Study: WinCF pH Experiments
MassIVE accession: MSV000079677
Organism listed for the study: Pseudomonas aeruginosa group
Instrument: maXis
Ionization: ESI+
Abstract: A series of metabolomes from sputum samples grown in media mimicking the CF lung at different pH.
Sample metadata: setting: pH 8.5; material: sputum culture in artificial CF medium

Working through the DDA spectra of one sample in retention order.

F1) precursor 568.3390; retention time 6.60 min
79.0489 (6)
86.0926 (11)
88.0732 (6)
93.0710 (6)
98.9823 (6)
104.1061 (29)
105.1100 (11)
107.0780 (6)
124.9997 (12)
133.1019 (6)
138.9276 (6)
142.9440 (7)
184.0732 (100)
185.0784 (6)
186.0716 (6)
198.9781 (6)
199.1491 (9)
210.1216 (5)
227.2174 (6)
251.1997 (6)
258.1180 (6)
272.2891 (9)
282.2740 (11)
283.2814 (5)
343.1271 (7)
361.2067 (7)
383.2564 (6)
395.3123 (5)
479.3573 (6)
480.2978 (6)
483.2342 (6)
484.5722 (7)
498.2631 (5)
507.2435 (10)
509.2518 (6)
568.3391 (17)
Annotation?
Level 3: LPC 22:6 | C30H50NO7P | [M+H]+.
Peaks:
- m/z 104.1061 C5H14NO+
- m/z 124.9997 C2H6O4P+
- m/z 133.1019 C10H13+
- m/z 198.9781 C7H4O5P+
- m/z 199.1491 C15H19+
- m/z 251.1997 C16H27O2+
- m/z 498.2631 C25H41NO7P+ (loss of C5H10)
- m/z 568.3391 C30H51NO7P+ (precursor)

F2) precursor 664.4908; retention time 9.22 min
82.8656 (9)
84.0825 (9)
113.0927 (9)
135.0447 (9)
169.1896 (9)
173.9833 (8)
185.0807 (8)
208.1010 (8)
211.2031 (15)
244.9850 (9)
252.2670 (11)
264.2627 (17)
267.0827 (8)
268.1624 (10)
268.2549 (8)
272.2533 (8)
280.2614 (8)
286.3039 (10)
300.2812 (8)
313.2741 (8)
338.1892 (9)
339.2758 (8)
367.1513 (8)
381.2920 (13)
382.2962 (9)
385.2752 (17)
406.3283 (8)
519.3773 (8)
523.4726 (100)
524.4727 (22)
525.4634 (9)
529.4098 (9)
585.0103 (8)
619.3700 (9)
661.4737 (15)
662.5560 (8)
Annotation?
Ion formula C35H71NO8P+; adduct and structure open. Likely class: Glycerophospholipids. Confidence 0.96.
Peaks:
- m/z 135.0447 C8H7O2+
- m/z 185.0807 C9H13O4+
- m/z 252.2670 C17H34N+
- m/z 280.2614 C18H34NO+
- m/z 313.2741 C19H37O3+
- m/z 367.1513 C15H28O8P+
- m/z 382.2962 C22H40NO4+
- m/z 519.3773 C28H56O6P+
- m/z 523.4726 C33H63O4+

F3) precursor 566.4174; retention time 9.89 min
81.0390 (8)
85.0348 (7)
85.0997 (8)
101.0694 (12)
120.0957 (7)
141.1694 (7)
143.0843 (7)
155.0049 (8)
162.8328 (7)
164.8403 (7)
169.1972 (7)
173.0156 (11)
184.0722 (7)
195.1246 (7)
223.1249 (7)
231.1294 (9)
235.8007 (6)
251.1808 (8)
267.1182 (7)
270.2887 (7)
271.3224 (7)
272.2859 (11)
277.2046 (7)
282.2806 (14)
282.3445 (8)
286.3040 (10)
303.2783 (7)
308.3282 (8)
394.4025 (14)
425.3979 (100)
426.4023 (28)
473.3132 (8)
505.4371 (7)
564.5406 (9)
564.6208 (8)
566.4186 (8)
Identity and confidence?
Ion formula C29H61NO7P+; adduct and structure open. Likely class: Glycerophospholipids. Confidence 0.94.
Peaks:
- m/z 251.1808 C19H23+
- m/z 282.2806 C18H36NO+
- m/z 394.4025 C26H52NO+
- m/z 425.3979 C27H53O3+
- m/z 566.4186 C29H61NO7P+ (precursor)

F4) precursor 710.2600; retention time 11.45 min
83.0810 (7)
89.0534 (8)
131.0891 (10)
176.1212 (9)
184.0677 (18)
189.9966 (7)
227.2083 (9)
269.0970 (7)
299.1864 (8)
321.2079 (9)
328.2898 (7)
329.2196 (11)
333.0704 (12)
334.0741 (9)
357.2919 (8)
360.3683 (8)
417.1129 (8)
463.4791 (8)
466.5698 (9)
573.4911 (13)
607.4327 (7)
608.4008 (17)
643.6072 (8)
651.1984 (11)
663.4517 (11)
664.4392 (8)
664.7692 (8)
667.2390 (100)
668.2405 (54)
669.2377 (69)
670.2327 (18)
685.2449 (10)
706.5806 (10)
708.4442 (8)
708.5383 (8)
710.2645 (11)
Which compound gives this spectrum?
Unknown.

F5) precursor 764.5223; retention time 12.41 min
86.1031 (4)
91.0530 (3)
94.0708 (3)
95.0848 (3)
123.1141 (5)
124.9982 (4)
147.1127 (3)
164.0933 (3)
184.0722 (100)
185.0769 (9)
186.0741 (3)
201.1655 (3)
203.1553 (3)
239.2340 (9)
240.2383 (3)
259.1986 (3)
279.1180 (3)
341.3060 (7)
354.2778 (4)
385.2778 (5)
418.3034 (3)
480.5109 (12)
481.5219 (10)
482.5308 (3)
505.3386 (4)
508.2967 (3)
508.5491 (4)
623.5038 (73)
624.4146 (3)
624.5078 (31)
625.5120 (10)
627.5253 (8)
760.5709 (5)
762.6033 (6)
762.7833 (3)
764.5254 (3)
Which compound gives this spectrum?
Ion formula C43H75NO8P+; adduct and structure open. Likely class: Glycerophospholipids. Confidence 0.99.
Peaks:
- m/z 341.3060 C21H41O3+
- m/z 480.5109 C32H66NO+
- m/z 623.5038 C41H67O4+
- m/z 764.5254 C43H75NO8P+ (precursor)

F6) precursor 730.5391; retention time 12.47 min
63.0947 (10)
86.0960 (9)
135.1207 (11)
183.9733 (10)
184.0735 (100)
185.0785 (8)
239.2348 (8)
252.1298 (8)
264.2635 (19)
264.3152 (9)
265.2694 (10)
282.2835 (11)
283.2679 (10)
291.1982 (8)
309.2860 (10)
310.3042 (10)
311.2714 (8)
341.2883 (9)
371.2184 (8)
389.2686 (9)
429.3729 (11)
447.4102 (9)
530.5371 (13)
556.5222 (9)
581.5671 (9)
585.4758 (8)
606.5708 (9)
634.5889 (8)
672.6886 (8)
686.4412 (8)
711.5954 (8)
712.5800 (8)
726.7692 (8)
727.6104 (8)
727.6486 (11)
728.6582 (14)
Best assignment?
phosphatidylcholine; PC 32:2; C40H76NO8P; [M+H]+.
Peaks:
- m/z 86.0960 C5H12N+
- m/z 311.2714 C23H35+
- m/z 371.2184 C16H36O7P+
- m/z 389.2686 C24H37O4+
- m/z 429.3729 C29H49O2+

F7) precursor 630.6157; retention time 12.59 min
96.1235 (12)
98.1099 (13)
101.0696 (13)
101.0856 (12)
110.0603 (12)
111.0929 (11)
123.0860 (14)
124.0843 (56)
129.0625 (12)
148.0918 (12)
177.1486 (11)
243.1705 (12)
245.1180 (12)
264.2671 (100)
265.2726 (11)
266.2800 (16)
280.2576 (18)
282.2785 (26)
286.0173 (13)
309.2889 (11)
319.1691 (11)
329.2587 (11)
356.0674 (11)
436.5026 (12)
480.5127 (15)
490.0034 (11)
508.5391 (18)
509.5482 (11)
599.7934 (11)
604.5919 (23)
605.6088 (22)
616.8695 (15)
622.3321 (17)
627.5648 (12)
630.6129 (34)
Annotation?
[M+H-H2O]+ of Cer 18:1;O2/24:1, C42H81NO3 (rule-based lipid annotation).
Peaks:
- m/z 110.0603 C6H8NO+
- m/z 264.2671 C18H34N+
- m/z 282.2785 C18H36NO+
- m/z 480.5127 C32H66NO+
- m/z 630.6129 C42H80NO2+ (precursor)

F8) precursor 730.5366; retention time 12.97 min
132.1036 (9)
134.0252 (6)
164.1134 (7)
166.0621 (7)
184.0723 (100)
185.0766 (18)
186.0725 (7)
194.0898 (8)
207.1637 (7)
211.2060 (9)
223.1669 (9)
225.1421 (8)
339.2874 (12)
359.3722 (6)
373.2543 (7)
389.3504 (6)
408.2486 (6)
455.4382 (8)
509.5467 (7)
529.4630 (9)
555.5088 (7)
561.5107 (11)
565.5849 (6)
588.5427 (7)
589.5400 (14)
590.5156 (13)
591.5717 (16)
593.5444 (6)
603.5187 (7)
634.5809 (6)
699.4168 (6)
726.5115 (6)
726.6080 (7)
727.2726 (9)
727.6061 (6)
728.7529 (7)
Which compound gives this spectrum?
Fragments are those of a phosphatidylcholine. Mass fits PC 32:2, C40H76NO8P, as [M+H]+.
Peaks:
- m/z 166.0621 C5H13NO3P+
- m/z 211.2060 C14H27O+
- m/z 339.2874 C21H39O3+
- m/z 373.2543 C27H33O+
- m/z 408.2486 C19H39NO6P+
- m/z 529.4630 C35H61O3+
- m/z 590.5156 C37H68NO4+
- m/z 591.5717 C39H75O3+
